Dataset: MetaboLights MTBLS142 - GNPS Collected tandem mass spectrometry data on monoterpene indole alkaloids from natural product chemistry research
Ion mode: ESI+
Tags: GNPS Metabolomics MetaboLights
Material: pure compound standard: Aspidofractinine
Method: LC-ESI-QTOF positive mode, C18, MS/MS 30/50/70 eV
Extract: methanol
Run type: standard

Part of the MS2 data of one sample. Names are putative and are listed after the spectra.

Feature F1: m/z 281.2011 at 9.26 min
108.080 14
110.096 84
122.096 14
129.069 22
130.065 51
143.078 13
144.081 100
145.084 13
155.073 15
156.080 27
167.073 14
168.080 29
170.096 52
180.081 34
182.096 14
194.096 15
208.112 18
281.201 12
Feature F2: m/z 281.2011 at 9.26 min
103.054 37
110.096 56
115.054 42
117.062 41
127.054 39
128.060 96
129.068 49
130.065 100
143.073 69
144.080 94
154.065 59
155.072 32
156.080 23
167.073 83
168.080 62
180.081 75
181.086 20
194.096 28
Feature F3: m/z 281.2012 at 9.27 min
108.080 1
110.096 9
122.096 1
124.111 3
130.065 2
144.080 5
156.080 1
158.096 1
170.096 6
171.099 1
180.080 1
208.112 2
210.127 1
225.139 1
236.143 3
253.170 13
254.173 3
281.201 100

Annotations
F1 (281.2011): C19H25N2+; most likely C19H24N2 as [M+H]+. No structure assigned. Confidence 0.91.
Peak formulas, by exact mass: 108.080 = C7H10N+ (loss of C12H15N); 110.096 = C7H12N+ (loss of C12H13N); 122.096 = C8H12N+ (loss of C11H13N); 129.069 = C10H9+ (loss of C9H16N2); 130.065 = C9H8N+ (loss of C10H17N); 144.081 = C10H10N+ (loss of C9H15N); 156.080 = C11H10N+ (loss of C8H15N); 168.080 = C12H10N+ (loss of C7H15N); 170.096 = C12H12N+ (loss of C7H13N); 180.081 = C13H10N+ (loss of C6H15N); 182.096 = C13H12N+ (loss of C6H13N); 194.096 = C14H12N+ (loss of C5H13N); 208.112 = C15H14N+ (loss of C4H11N); 281.201 = precursor
F2 (281.2011): C19H25N2+; most likely C19H24N2 as [M+H]+. No structure assigned.
Peak formulas, by exact mass: 103.054 = C8H7+ (loss of C11H18N2); 110.096 = C7H12N+ (loss of C12H13N); 115.054 = C9H7+ (loss of C10H18N2); 127.054 = C10H7+ (loss of C9H18N2); 129.068 = C10H9+ (loss of C9H16N2); 130.065 = C9H8N+ (loss of C10H17N); 144.080 = C10H10N+ (loss of C9H15N); 154.065 = C11H8N+ (loss of C8H17N); 156.080 = C11H10N+ (loss of C8H15N); 168.080 = C12H10N+ (loss of C7H15N); 180.081 = C13H10N+ (loss of C6H15N); 194.096 = C14H12N+ (loss of C5H13N)
F3 (281.2012): Neutral formula C19H24N2 ([M+H]+); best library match Aspidofractinine, SMILES c1ccc2c(c1)NC13CCC4(CCCN5CCC21C54)CC3.
Peak formulas, by exact mass: 108.080 = C7H10N+ (loss of C12H15N); 110.096 = C7H12N+ (loss of C12H13N); 122.096 = C8H12N+ (loss of C11H13N); 124.111 = C8H14N+ (loss of C11H11N); 130.065 = C9H8N+ (loss of C10H17N); 144.080 = C10H10N+ (loss of C9H15N); 156.080 = C11H10N+ (loss of C8H15N); 158.096 = C11H12N+ (loss of C8H13N); 170.096 = C12H12N+ (loss of C7H13N); 180.080 = C13H10N+ (loss of C6H15N); 208.112 = C15H14N+ (loss of C4H11N); 210.127 = C15H16N+ (loss of C4H9N); 225.139 = C15H17N2+ (loss of C4H8); 236.143 = C17H18N+ (loss of C2H7N); 253.170 = C17H21N2+ (loss of C2H4); 281.201 = precursor
